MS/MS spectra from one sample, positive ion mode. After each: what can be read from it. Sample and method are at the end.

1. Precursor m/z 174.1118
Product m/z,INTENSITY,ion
43.0171,35,C2H3O+
43.0536,15,C3H7+
44.0487,100,C2H6N+
51.0211,8,
55.0539,19,C4H7+
72.9367,8,
86.0956,6,C5H12N+ (loss of C3H4O3)
Tentative: N-acetyl-l-leucine (C8H15NO3, [M+H]+), CC(O)=NC(CC(C)C)C(=O)O, or a close isomer. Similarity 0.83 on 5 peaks. Observed at 246 s.

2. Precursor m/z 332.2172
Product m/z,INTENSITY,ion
43.0535,8,C3H7+
56.0487,30,C3H6N+
74.0601,48,C3H8NO+
84.0437,5,C4H6NO+
86.0962,100,C5H12N+
102.0546,18,C4H8NO2+
120.0658,6,C4H10NO3+
130.0483,4,
Ion C15H30N3O5+, likely [M+H]+ of C15H29N3O5; structure open. Observed at 261 s.

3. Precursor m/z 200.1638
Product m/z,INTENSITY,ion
41.0376,26,C3H5+
43.0172,100,C2H3O+
43.0531,13,C3H7+
55.0538,60,C4H7+
57.0335,43,C3H5O+
67.0550,12,C5H7+
69.0696,97,C5H9+
71.0137,10,
71.0491,16,C4H7O+
83.0484,9,C5H7O+
95.0850,9,C7H11+
96.0804,27,C6H10N+
97.0644,38,C6H9O+
98.0609,8,
98.0958,14,C6H12N+
99.0441,9,C5H7O2+
113.0960,9,C7H13O+ (loss of C4H9NO)
141.0897,8,C8H13O2+ (loss of C3H9N)
Ion C11H22NO2+, likely [M+H]+ of C11H21NO2; structure open. Observed at 246 s.

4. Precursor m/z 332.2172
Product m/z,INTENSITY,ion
120.0648,10,C4H10NO3+
143.1175,17,C7H15N2O+
162.1120,100,C7H16NO3+
171.1124,6,C8H15N2O2+
272.1596,4,C12H22N3O4+ (loss of C3H8O)
314.2072,71,C15H28N3O4+ (loss of H2O)
Ion C15H30N3O5+, likely [M+H]+ of C15H29N3O5; structure open. Class: Carboxylic acids and derivatives. Observed at 259 s.

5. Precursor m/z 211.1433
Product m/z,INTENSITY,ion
41.0378,2,
57.0696,5,
59.0598,1,
65.0383,2,
70.0638,7,C4H8N+
85.0642,2,
86.0966,11,C5H12N+
87.9555,3,
97.9898,3,
98.0594,5,C5H8NO+
110.0599,6,
138.1241,5,
155.1519,3,
183.1493,11,C10H19N2O+ (loss of CO)
183.1772,1,
211.1434,100,precursor
C11H18N2O2, [M+H]+: Cyclo(proline-leucine) or an isomer (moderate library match). CC(C)CC1NC(=O)C2CCCN2C1=O. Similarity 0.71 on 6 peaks. Observed at 266 s.

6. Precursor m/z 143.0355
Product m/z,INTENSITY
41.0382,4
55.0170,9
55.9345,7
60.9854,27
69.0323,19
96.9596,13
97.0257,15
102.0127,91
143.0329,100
Unknown. Observed at 273 s.

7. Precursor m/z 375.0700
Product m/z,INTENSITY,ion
297.0395,100,C16H9O6+ (loss of C2H6O3)
299.0180,5,
315.0507,4,C16H11O7+ (loss of C2H4O2)
339.0500,100,C18H11O7+ (loss of 2 H2O)
357.0609,11,C18H13O8+ (loss of H2O)
Ion C18H15O9+, likely [M+H]+ of C18H14O9; structure open. Observed at 303 s.

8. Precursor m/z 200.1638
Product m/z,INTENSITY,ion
41.0381,67,C3H5+
43.0172,100,C2H3O+
43.0532,17,C3H7+
53.0387,10,C4H5+
55.0178,10,C3H3O+
55.0542,12,C4H7+
57.0326,11,C3H5O+
57.0696,5,C4H9+
67.0406,5,
67.0534,19,C5H7+
69.0697,22,C5H9+
71.0476,5,
77.0382,32,C6H5+
79.0535,13,C6H7+
99.0446,5,C5H7O2+
The ion is C11H22NO2+. Observed at 242 s.

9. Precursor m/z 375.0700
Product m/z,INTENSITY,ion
297.0395,25,C16H9O6+ (loss of C2H6O3)
317.0286,6,C15H9O8+ (loss of C3H6O)
339.0496,90,C18H11O7+ (loss of 2 H2O)
357.0607,100,C18H13O8+ (loss of H2O)
375.0708,92,precursor
Ion C18H15O9+, likely [M+H]+ of C18H14O9; structure open. Observed at 303 s.

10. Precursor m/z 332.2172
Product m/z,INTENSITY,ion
120.0656,10,C4H10NO3+
143.1175,22,C7H15N2O+
144.1016,8,C7H14NO2+
162.1119,100,C7H16NO3+
171.1127,7,C8H15N2O2+
272.1600,12,C12H22N3O4+ (loss of C3H8O)
314.2072,79,C15H28N3O4+ (loss of H2O)
Ion C15H30N3O5+, likely [M+H]+ of C15H29N3O5; structure open. Class: Carboxylic acids and derivatives. Observed at 258 s.

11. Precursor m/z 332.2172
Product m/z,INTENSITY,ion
56.0496,9,C3H6N+
74.0597,51,C3H8NO+
84.0447,5,C4H6NO+
86.0962,74,C5H12N+
102.0547,20,C4H8NO2+
120.0651,100,C4H10NO3+
130.0489,6,C5H8NO3+
143.1176,87,C7H15N2O+
144.1018,5,C7H14NO2+
162.1121,61,C7H16NO3+
172.0970,15,C8H14NO3+
187.0716,9,C7H11N2O4+
215.1388,22,C10H19N2O3+
229.1155,5,
257.1855,13,C13H25N2O3+ (loss of C2H5NO2)
272.1600,25,C12H22N3O4+ (loss of C3H8O)
314.2081,11,C15H28N3O4+ (loss of H2O)
Ion C15H30N3O5+, likely [M+H]+ of C15H29N3O5; structure open. Class: Carboxylic acids and derivatives. Observed at 259 s.

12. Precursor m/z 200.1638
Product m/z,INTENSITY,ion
41.0379,17,C3H5+
43.0171,50,C2H3O+
43.0533,14,C3H7+
53.0382,7,C4H5+
55.0543,22,C4H7+
57.0334,28,C3H5O+
67.0545,8,C5H7+
69.0696,100,C5H9+
71.0119,9,C3H3O2+
71.0488,12,C4H7O+
79.0538,7,C6H7+
83.0492,9,C5H7O+
95.0484,7,C6H7O+
95.0852,26,C7H11+
97.0646,30,C6H9O+
99.0811,7,C6H11O+
123.0806,13,C8H11O+ (loss of C3H11NO)
141.0911,8,C8H13O2+ (loss of C3H9N)
The ion is C11H22NO2+. Observed at 242 s.

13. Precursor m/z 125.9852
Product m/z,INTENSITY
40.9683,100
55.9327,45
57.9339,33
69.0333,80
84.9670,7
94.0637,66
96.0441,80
Unknown. Observed at 273 s.

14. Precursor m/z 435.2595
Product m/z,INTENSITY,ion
72.0801,10,C4H10N+
84.0430,4,
101.0699,13,C4H9N2O+
120.0795,37,C8H10N+
130.0499,13,C5H8NO3+
143.1068,5,C8H15O2+
147.0764,27,C5H11N2O3+
164.0327,5,
172.0958,32,C8H14NO3+
189.1233,100,C8H17N2O3+
219.1470,14,C13H19N2O+
319.1663,9,
336.1906,11,C17H26N3O4+ (loss of C5H9NO)
355.1667,5,
Ion C22H35N4O5+, likely [M+H]+ of C22H34N4O5; structure open. Class: Carboxylic acids and derivatives. Observed at 288 s.
Ranked candidates for C22H34N4O5 [M+H]+: CC(C)OC(=O)C(CCC(N)=O)NC(=O)C(Cc1ccccc1)NC(=O)C(N)C(C)C (in silico): 11%; not listed: 89%

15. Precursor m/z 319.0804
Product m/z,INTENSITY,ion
68.9969,4,C3HO2+
111.0075,9,C5H3O3+ (*c1cc(=O)cc(O)o1)
151.0390,35,C8H7O3+
153.0178,4,C7H5O4+
191.0696,15,C11H11O3+
193.0495,7,C10H9O4+ (*C1(O)CC(=O)c2c(C)cc(O)cc2O1)
257.0818,4,
259.0600,100,C14H11O5+ (loss of C2H4O2)
301.0704,4,C16H13O6+ (loss of H2O)
C16H14O7, seen as [M+H]+. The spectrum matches Octoketide 4b, c1c(O)cc2c(c1C)C(=O)CC(O)(Cc1cc(=O)cc(O)o1)O2 (MSI level 2). Observed at 284 s.

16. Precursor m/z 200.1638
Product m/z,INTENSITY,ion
41.0382,51,C3H5+
43.0173,100,C2H3O+
43.0539,26,C3H7+
44.0495,10,C2H6N+
53.0390,8,C4H5+
55.0180,5,C3H3O+
55.0539,5,C4H7+
55.9337,7,
67.0528,22,
69.0693,26,C5H9+
72.9364,28,
77.0377,26,C6H5+
79.0535,5,C6H7+
82.0414,16,
91.0551,17,
99.0789,7,
Ion C11H22NO2+, likely [M+H]+ of C11H21NO2; structure open. Observed at 246 s.

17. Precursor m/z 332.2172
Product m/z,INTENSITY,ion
44.0494,5,C2H6N+
56.0489,29,C3H6N+
74.0599,48,C3H8NO+
84.0436,8,C4H6NO+
86.0963,100,C5H12N+
102.0549,20,C4H8NO2+
120.0655,7,C4H10NO3+
143.1174,5,C7H15N2O+
Ion C15H30N3O5+, likely [M+H]+ of C15H29N3O5; structure open. Class: Carboxylic acids and derivatives. Observed at 258 s.

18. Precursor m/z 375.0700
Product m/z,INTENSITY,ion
297.0384,18,C16H9O6+ (loss of C2H6O3)
317.0283,5,C15H9O8+ (loss of C3H6O)
339.0486,85,C18H11O7+ (loss of 2 H2O)
357.0601,100,C18H13O8+ (loss of H2O)
375.0703,96,precursor
Ion C18H15O9+, likely [M+H]+ of C18H14O9; structure open. Observed at 302 s.

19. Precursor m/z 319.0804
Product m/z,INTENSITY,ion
67.0536,5,
127.0385,16,C6H7O3+ (*Cc1cc(=O)cc(O)o1)
151.0373,58,
153.0165,9,
191.0686,9,C11H11O3+
193.0487,14,C10H9O4+ (*C1(O)CC(=O)c2c(C)cc(O)cc2O1)
217.0489,6,C12H9O4+
259.0591,100,C14H11O5+ (loss of C2H4O2)
273.0731,5,
301.0703,12,C16H13O6+ (loss of H2O)
Level 2: Octoketide 4b | C16H14O7 | [M+H]+ | Cc1cc(O)cc2c1C(=O)CC(O)(Cc1cc(=O)cc(O)o1)O2. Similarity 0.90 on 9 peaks. Observed at 286 s.

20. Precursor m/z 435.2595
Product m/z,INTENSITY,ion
59.0490,11,C3H7O+
72.0806,98,C4H10N+
84.0436,80,C4H6NO+
101.0692,10,
120.0806,94,C8H10N+
122.0973,5,
130.0489,100,C5H8NO3+
145.0741,23,
147.0745,42,
172.0972,19,C8H14NO3+
189.1219,9,C8H17N2O3+
291.1688,12,C16H23N2O3+
Ion C22H35N4O5+, likely [M+H]+ of C22H34N4O5; structure open. Class: Carboxylic acids and derivatives. Observed at 288 s.

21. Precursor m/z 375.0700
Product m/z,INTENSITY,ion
297.0390,71,C16H9O6+ (loss of C2H6O3)
299.0166,8,
315.0494,6,C16H11O7+ (loss of C2H4O2)
339.0493,100,C18H11O7+ (loss of 2 H2O)
357.0591,13,C18H13O8+ (loss of H2O)
Ion C18H15O9+, likely [M+H]+ of C18H14O9; structure open. Observed at 302 s.

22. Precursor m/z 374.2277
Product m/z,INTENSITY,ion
44.0484,24,C2H6N+
84.0439,62,C4H6NO+
86.0957,100,C5H12N+
86.9179,4,
90.0543,5,C3H8NO2+
102.0551,22,C4H8NO2+
115.0504,9,C4H7N2O2+
130.0494,37,C5H8NO3+
143.0706,6,C7H11O3+
Ion C17H32N3O6+, likely [M+H]+ of C17H31N3O6; structure open. Observed at 270 s.

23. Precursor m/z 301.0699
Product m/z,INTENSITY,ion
91.0534,16,C7H7+
161.0590,13,C10H9O2+
171.0434,4,C11H7O2+
189.0543,100,C11H9O3+
217.0500,4,C12H9O4+ (loss of C4H4O2)
241.0491,5,C14H9O4+ (loss of C2H4O2)
The ion is C16H13O6+. Observed at 271 s.

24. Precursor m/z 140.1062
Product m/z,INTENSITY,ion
41.0453,7,
42.0330,18,C2H4N+ (loss of C6H10O)
44.0492,68,C2H6N+ (loss of C6H8O)
44.0676,12,
53.0377,57,C4H5+ (loss of C4H9NO)
55.0543,100,C4H7+ (loss of C4H7NO)
55.0829,5,
65.0387,41,C5H5+ (loss of C3H9NO)
77.0390,32,C6H5+ (loss of C2H9NO)
79.0525,20,
81.0697,52,C6H9+ (loss of C2H5NO)
124.0740,19,
Ion C8H14NO+, likely [M+H]+ of C8H13NO; structure open. Observed at 293 s.
Ranked candidates for C8H13NO [M+H]+: 9-Azabicyclo[3.3.1]nonan-3-one, O=C1CC2CCCC(C1)N2: 19%; 2,4,5-trimethyl-2,3-dihydro-1H-pyridin-6-one, CC1=C(C)C(=O)NC(C)C1: 3%; not listed: 78%

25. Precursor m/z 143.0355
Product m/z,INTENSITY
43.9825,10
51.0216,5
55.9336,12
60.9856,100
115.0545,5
Unknown. Observed at 273 s.

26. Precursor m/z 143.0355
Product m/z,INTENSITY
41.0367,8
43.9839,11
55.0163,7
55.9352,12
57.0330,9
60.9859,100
No confident match or formula. Observed at 285 s.

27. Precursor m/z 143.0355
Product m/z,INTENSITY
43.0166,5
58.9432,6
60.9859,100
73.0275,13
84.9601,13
Not annotated. Observed at 251 s.

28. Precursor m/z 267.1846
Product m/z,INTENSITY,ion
56.0482,5,C3H6N+
65.0389,11,C5H5+
91.0538,100,C7H7+
91.0905,5,
115.0540,19,C9H7+
117.0581,13,C8H7N+•
117.0700,29,C9H9+
134.0958,12,C9H12N+
144.0818,9,
The ion is C18H23N2+. Observed at 244 s.
Ranked candidates: tranylcypromine, NC1CC1c1ccccc1 as [2M+H]+: 17%; Xenocockiamide A, c1ccc(CC2CNC(Cc3ccccc3)CN2)cc1 as [M+H]+: 7%; not listed: 76%

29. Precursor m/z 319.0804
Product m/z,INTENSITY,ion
90.9744,6,
127.0383,15,C6H7O3+
151.0389,49,C8H7O3+
153.0165,18,
191.0689,6,C11H11O3+
193.0478,9,C10H9O4+
195.0275,13,C9H7O5+
217.0482,5,C12H9O4+
219.0120,5,
229.1166,9,
259.0598,69,C14H11O5+ (loss of C2H4O2)
301.0700,100,C16H13O6+ (loss of H2O)
319.0796,18,precursor
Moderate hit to Octoketide 4b, Cc1cc(O)cc2c1C(=O)CC(O)(Cc1cc(=O)cc(O)o1)O2; C16H14O7 as [M+H]+. The formula is firmer than the structure. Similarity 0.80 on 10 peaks. Observed at 286 s.

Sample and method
Organism or sample type: Aspergillus section Flavi
Acquired on: Agilent Quadrupole Time-of-Flight LC/MS
Preparation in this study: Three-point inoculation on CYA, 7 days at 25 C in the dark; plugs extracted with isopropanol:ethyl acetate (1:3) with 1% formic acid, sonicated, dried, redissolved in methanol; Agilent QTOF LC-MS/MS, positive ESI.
Study design: Twenty-eight Aspergillus section Flavi species, one representative strain each, were grown on CYA agar and extracted to compare their secondary metabolite profiles. LC-MS/MS with molecular networking and in-house dereplication was used to map chemodiversity against taxonomy.
Sample metadata: medium: Czapek yeast agar (CYA); time: 7 days; extract: isopropanol:ethyl acetate (1:3) with 1% formic acid; material: agar culture plugs
Dataset: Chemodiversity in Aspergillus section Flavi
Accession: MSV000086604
